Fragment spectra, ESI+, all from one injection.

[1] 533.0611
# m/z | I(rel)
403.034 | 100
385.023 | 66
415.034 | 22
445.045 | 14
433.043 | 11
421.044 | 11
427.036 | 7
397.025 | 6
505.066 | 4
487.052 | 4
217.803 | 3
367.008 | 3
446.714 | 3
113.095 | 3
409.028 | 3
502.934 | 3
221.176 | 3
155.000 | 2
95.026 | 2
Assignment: Unassigned. Observed at 2.3 min.

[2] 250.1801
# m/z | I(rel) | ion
250.180 | 100 | C15H24NO2+ (precursor)
91.054 | 59 | C7H7+
158.118 | 26 | C8H16NO2+
116.107 | 1 | 
102.091 | 1 | 
Assignment: Ion formula C15H24NO2+; adduct and structure open. (p = 0.99). Observed at 1.9 min.

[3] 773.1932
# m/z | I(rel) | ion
163.039 | 100 | C9H7O3+
329.066 | 50 | C17H13O7+
299.055 | 29 | C16H11O6+
353.066 | 22 | C19H13O7+
449.107 | 15 | C21H21O11+
431.099 | 11 | C21H19O10+
383.077 | 11 | C20H15O8+
395.076 | 9 | C21H15O8+
413.087 | 6 | C21H17O9+
145.028 | 6 | C9H5O2+
307.081 | 6 | C15H15O7+
325.070 | 4 | C18H13O6+
377.066 | 4 | 
135.044 | 4 | 
339.086 | 4 | 
287.055 | 3 | 
365.066 | 3 | 
Assignment: Likely formula C36H36O19 ([M+H]+, ion C36H37O19+). (p = 1.00). Observed at 2.3 min.
Candidates for C36H36O19 [M+H]+, with the chance of each: O=C(C=Cc1ccc(O)c(O)c1)OCC1OC(OC2C(c3c(O)cc4oc(-c5ccc(O)c(O)c5)cc(=O)c4c3O)OC(CO)C(O)C2O)C(O)C(O)C1O (in silico) (0.14); O=C(C=Cc1ccc(O)c(O)c1)OCC1OC(Oc2cc3oc(-c4ccc(O)c(O)c4)cc(=O)c3c(O)c2C2OC(CO)C(O)C(O)C2O)C(O)C(O)C1O (in silico) (0.06); other (0.80)

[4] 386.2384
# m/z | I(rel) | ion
207.159 | 100 | C10H23O4+
131.107 | 81 | C7H15O2+
85.028 | 16 | C4H5O2+
117.091 | 15 | C6H13O2+
189.148 | 5 | C10H21O3+
101.853 | 3 | 
188.114 | 3 | 
Assignment: Likely formula C16H32O9 ([M+NH4]+, ion C16H36NO9+). (p = 0.99). Observed at 2.1 min.

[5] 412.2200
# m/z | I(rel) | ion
101.096 | 100 | C6H13O+
85.029 | 78 | C4H5O2+
97.029 | 70 | C5H5O2+
83.086 | 62 | C6H11+
127.039 | 43 | C6H7O3+
145.050 | 42 | C6H9O4+
115.039 | 38 | C5H7O3+
184.073 | 34 | C9H12O4+•
133.050 | 34 | C5H9O4+
241.071 | 11 | 
209.117 | 11 | C12H17O3+
263.149 | 10 | C12H23O6+
223.060 | 8 | C11H11O5+
109.029 | 6 | C6H5O2+
163.061 | 5 | C6H11O5+
259.081 | 5 | 
227.128 | 4 | 
193.050 | 4 | C10H9O4+
87.044 | 4 | 
111.080 | 3 | 
199.059 | 3 | 
99.044 | 3 | 
Assignment: Level 4: C17H30O10 | [M+NH4]+. Observed at 2.1 min.

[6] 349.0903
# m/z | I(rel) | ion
349.090 | 100 | C15H18NaO8+ (precursor)
185.042 | 60 | C6H10NaO5+
187.037 | 17 | C9H8NaO3+
98.879 | 1 | 
193.125 | 1 | 
75.872 | 1 | 
75.951 | 1 | 
Assignment: Ion formula C15H18NaO8+; adduct and structure open. (p = 0.99). Observed at 1.7 min.
Candidates for C15H18O8 [M+Na]+, with the chance of each: O=C(O)C=Cc1ccc(OC2OC(CO)C(O)C(O)C2O)cc1 (0.14); Coumaroyl Hexoside, O=C(C=Cc1ccc(O)cc1)OC1OC(CO)C(O)C(O)C1O (0.11); O=C(O)C=Cc1ccccc1OC1OC(CO)C(O)C(O)C1O (0.07); O=C(C=C(O)c1ccccc1)OC1OC(CO)C(O)C(O)C1O (0.05); other (0.63)

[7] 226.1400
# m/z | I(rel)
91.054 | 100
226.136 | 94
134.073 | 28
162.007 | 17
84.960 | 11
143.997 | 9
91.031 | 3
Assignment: No confident match or formula. Observed at 2.3 min.

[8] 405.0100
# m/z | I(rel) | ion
97.028 | 100 | C5H5O2+
122.009 | 14 | C2H4NO5+
105.070 | 13 | C8H9+
122.096 | 8 | C8H12N+
113.035 | 4 | C4H5N2O2+
Assignment: [M+H]+ of C9H14N2O12P2: Uridine 5'-diphosphate, O=c1ccn(C2OC(COP(=O)(O)OP(=O)(O)O)C(O)C2O)c(=O)[nH]1, or an isomer much like it. Likely class: Pyrimidine nucleotides. (p = 0.93). Observed at 0.7 min.

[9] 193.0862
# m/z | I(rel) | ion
161.060 | 100 | C10H9O2+
133.065 | 69 | C9H9O+
105.070 | 55 | C8H9+
193.086 | 10 | C11H13O3+ (precursor)
115.054 | 9 | C9H7+
91.054 | 4 | C7H7+
103.054 | 4 | C8H7+
118.041 | 3 | 
79.054 | 2 | 
92.058 | 2 | 
143.050 | 2 | 
Assignment: Ion formula C11H13O3+; adduct and structure open. Likely class: Phenols. (p = 1.00). Observed at 1.8 min.

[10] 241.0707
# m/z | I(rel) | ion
97.028 | 100 | C5H5O2+
81.034 | 23 | C5H5O+
127.039 | 20 | C6H7O3+
241.070 | 15 | C11H13O6+ (precursor)
109.028 | 13 | C6H5O2+
85.029 | 13 | C4H5O2+
99.044 | 11 | C5H7O2+
123.044 | 8 | C7H7O2+
115.039 | 4 | C5H7O3+
95.049 | 4 | 
111.044 | 4 | 
211.073 | 3 | 
101.024 | 3 | 
139.039 | 3 | 
91.054 | 3 | 
175.040 | 2 | 
83.050 | 2 | 
121.065 | 2 | 
Assignment: Ion formula C11H13O6+; adduct and structure open. (p = 0.99). Observed at 2.0 min.

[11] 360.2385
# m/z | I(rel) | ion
146.118 | 100 | C7H16NO2+
360.238 | 91 | C18H34NO6+ (precursor)
123.117 | 27 | C9H15+
102.091 | 23 | C5H12NO+
260.150 | 12 | C12H22NO5+
159.065 | 11 | C7H11O4+
106.086 | 11 | C4H12NO2+
81.070 | 8 | C6H9+
84.081 | 4 | C5H10N+
115.039 | 4 | 
163.076 | 2 | 
Assignment: Ion formula C18H34NO6+; adduct and structure open. (p = 0.99). Observed at 2.0 min.

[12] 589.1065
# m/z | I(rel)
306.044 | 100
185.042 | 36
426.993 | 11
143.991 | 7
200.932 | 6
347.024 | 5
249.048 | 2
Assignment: No confident match or formula. Observed at 0.7 min.

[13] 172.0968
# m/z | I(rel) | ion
126.091 | 100 | C7H12NO+
130.086 | 89 | C6H12NO2+
172.097 | 77 | C8H14NO3+ (precursor)
84.081 | 63 | C5H10N+
108.081 | 27 | C7H10N+
86.097 | 19 | C5H12N+
148.977 | 18 | 
130.967 | 12 | 
114.055 | 11 | C5H8NO2+
112.040 | 10 | C5H6NO2+
116.034 | 7 | C4H6NO3+
104.034 | 6 | C3H6NO3+
112.076 | 5 | C6H10NO+
86.060 | 4 | C4H8NO+
89.071 | 2 | 
Assignment: Ion formula C8H14NO3+; adduct and structure open. May be an in-source fragment. (p = 1.00). Observed at 1.9 min.

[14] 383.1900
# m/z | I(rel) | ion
85.029 | 100 | C4H5O2+
145.049 | 47 | C6H9O4+
97.028 | 43 | C5H5O2+
127.039 | 35 | C6H7O3+
133.050 | 21 | C5H9O4+
115.039 | 20 | C5H7O3+
109.028 | 9 | C6H5O2+
163.060 | 7 | C6H11O5+
99.044 | 5 | C5H7O2+
91.039 | 5 | C3H7O3+
81.034 | 4 | 
241.071 | 4 | 
87.044 | 3 | 
103.039 | 3 | 
193.049 | 2 | 
Assignment: Likely formula C16H30O10 ([M+H]+, ion C16H31O10+). (p = 0.97). Observed at 2.0 min.

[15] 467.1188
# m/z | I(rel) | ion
137.023 | 100 | C7H5O3+
219.029 | 38 | C11H7O5+
179.034 | 29 | C9H7O4+
195.029 | 23 | C9H7O5+
329.065 | 21 | C17H13O7+
261.039 | 19 | C13H9O6+
299.055 | 17 | C16H11O6+
205.050 | 17 | C11H9O4+
297.060 | 15 | C13H13O8+
311.054 | 13 | 
249.040 | 12 | C12H9O6+
193.050 | 12 | C10H9O4+
177.018 | 12 | C9H5O4+
279.051 | 11 | C13H11O7+
153.018 | 10 | C7H5O4+
383.075 | 9 | 
191.034 | 7 | C10H7O4+
235.060 | 6 | C12H11O5+
151.040 | 6 | C8H7O3+
431.096 | 4 | 
353.065 | 4 | 
165.018 | 4 | 
Assignment: Likely formula C21H22O12 ([M+H]+, ion C21H23O12+). (p = 0.99). Observed at 1.9 min.

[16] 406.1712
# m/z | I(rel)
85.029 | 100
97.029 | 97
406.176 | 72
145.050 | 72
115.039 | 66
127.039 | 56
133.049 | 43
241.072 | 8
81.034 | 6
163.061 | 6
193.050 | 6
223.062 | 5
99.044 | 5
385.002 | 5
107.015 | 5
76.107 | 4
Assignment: No annotation. Observed at 1.5 min.

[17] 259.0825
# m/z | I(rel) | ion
259.082 | 100 | C12H11N4O3+ (precursor)
188.082 | 14 | C10H10N3O+
232.072 | 13 | C11H10N3O3+
97.028 | 2 | C5H5O2+
216.077 | 2 | C11H10N3O2+
214.061 | 2 | C11H8N3O2+
170.071 | 2 | C10H8N3+
234.088 | 1 | 
190.097 | 1 | 
215.056 | 1 | C10H7N4O2+
231.087 | 1 | C11H11N4O2+
206.093 | 1 | 
Assignment: Ion formula C12H11N4O3+; adduct and structure open. Likely class: Pteridines and derivatives. (p = 1.00). Observed at 1.9 min.

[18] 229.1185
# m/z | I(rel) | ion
170.081 | 100 | C8H12NO3+
116.071 | 33 | C5H10NO2+
130.050 | 19 | C5H8NO3+
84.045 | 19 | C4H6NO+
86.097 | 17 | C5H12N+
229.119 | 12 | C10H17N2O4+ (precursor)
100.076 | 7 | C5H10NO+
124.076 | 7 | C7H10NO+
142.086 | 6 | C7H12NO2+
171.076 | 3 | 
96.081 | 3 | 
183.113 | 3 | 
212.091 | 2 | 
101.071 | 2 | 
Assignment: Ion formula C10H17N2O4+; adduct and structure open. Likely class: Carboxylic acids and derivatives. (p = 0.94). Observed at 1.2 min.

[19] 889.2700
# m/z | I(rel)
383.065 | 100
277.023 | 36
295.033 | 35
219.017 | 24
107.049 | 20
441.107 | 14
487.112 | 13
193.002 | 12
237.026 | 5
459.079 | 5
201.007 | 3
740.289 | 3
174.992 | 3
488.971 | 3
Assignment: Not annotated. Observed at 1.6 min.

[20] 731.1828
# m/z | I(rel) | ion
329.066 | 100 | C17H13O7+
121.028 | 83 | C7H5O2+
299.055 | 51 | C16H11O6+
353.066 | 38 | C19H13O7+
431.097 | 20 | C21H19O10+
383.076 | 18 | C20H15O8+
449.107 | 18 | C21H21O11+
395.076 | 16 | C21H15O8+
413.087 | 15 | C21H17O9+
265.071 | 13 | C13H13O6+
139.039 | 9 | C7H7O3+
377.066 | 8 | C21H13O7+
365.067 | 7 | C20H13O7+
325.070 | 7 | C18H13O6+
287.055 | 7 | C15H11O6+
311.055 | 6 | C17H11O6+
339.087 | 6 | C19H15O6+
81.034 | 5 | C5H5O+
97.028 | 4 | 
109.028 | 3 | 
283.082 | 3 | 
367.082 | 2 | 
Assignment: Likely formula C34H34O18 ([M+H]+, ion C34H35O18+). (p = 1.00). Observed at 2.3 min.

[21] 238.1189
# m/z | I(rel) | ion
126.091 | 100 | C7H12NO+
84.081 | 73 | C5H10N+
170.081 | 58 | C8H12NO3+
128.071 | 34 | C6H10NO2+
124.076 | 14 | C7H10NO+
82.065 | 12 | C5H8N+
108.081 | 6 | C7H10N+
152.071 | 6 | C8H10NO2+
110.060 | 5 | C6H8NO+
112.039 | 5 | C5H6NO2+
194.129 | 4 | 
152.118 | 2 | 
Assignment: Likely formula C11H15N3O3 ([M+H]+, ion C11H16N3O3+). (p = 0.97). Observed at 2.2 min.

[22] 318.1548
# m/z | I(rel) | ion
85.028 | 100 | C4H5O2+
121.065 | 95 | C8H9O+
145.050 | 45 | C6H9O4+
127.039 | 33 | C6H7O3+
187.075 | 33 | C12H11O2+
97.028 | 21 | C5H5O2+
205.086 | 15 | C12H13O3+
229.086 | 10 | C14H13O3+
91.039 | 8 | C3H7O3+
109.028 | 8 | C6H5O2+
247.096 | 7 | 
265.106 | 6 | 
159.081 | 5 | C11H11O+
180.087 | 5 | 
99.044 | 4 | C5H7O2+
179.070 | 4 | 
163.060 | 4 | 
81.034 | 3 | 
175.075 | 3 | C11H11O2+
201.091 | 3 | 
183.081 | 3 | C13H11O+
217.086 | 3 | 
Assignment: [M+NH4]+, C14H20O7, OCC1OC(OCCc2ccc(O)cc2)C(O)C(O)C1O, Salidroside [level 2] Alternative with the same formula: 2-[4-(2-hydroxyethyl)phenoxy]-6-(hydroxymethyl)oxane-3,4,5-triol (OCCc1ccc(OC2OC(CO)C(O)C(O)C2O)cc1). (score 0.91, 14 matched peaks). Observed at 1.3 min.

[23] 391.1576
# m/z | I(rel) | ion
391.158 | 100 | C15H28NaO10+ (precursor)
149.023 | 16 | C8H5O3+
107.049 | 12 | C7H7O+
108.053 | 9 | 
262.104 | 1 | 
259.115 | 1 | C10H20NaO6+
167.034 | 1 | C8H7O4+
96.858 | 1 | 
Assignment: Likely formula C15H28O10 ([M+Na]+, ion C15H28NaO10+). Another ion of the same compound would help confirm this. (p = 0.92). Observed at 1.4 min.

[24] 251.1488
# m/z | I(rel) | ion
85.029 | 100 | C4H5O2+
127.039 | 27 | C6H7O3+
145.050 | 27 | 
97.028 | 21 | C5H5O2+
109.028 | 10 | C6H5O2+
91.039 | 6 | C3H7O3+
81.034 | 4 | C5H5O+
91.054 | 4 | C7H7+
99.044 | 4 | 
92.058 | 3 | 
163.060 | 2 | 
Assignment: Likely formula C11H22O6 ([M+H]+, ion C11H23O6+). (p = 0.99). Observed at 2.0 min.

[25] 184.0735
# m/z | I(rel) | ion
184.073 | 100 | C5H15NO4P+ (precursor)
86.096 | 50 | C5H12N+
125.000 | 38 | C2H6O4P+
113.107 | 7 | 
142.086 | 6 | 
98.984 | 3 | H4O4P+
166.086 | 2 | 
96.081 | 2 | 
98.096 | 2 | 
104.107 | 2 | 
166.050 | 1 | 
Assignment: Ion formula C5H15NO4P+; adduct and structure open. (p = 1.00). Observed at 0.5 min.

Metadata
Organism: Cucumis melo
Instrument: Q Exactive
Study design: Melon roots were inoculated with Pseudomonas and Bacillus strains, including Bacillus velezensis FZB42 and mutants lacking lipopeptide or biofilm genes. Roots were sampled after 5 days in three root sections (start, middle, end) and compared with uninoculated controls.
Treatment: Pseudomonas 1606 plus Bacillus FZB42
Time: 5 days
Material: root, start section
Project: bacterized roots
Tags: Bacterized melon roots
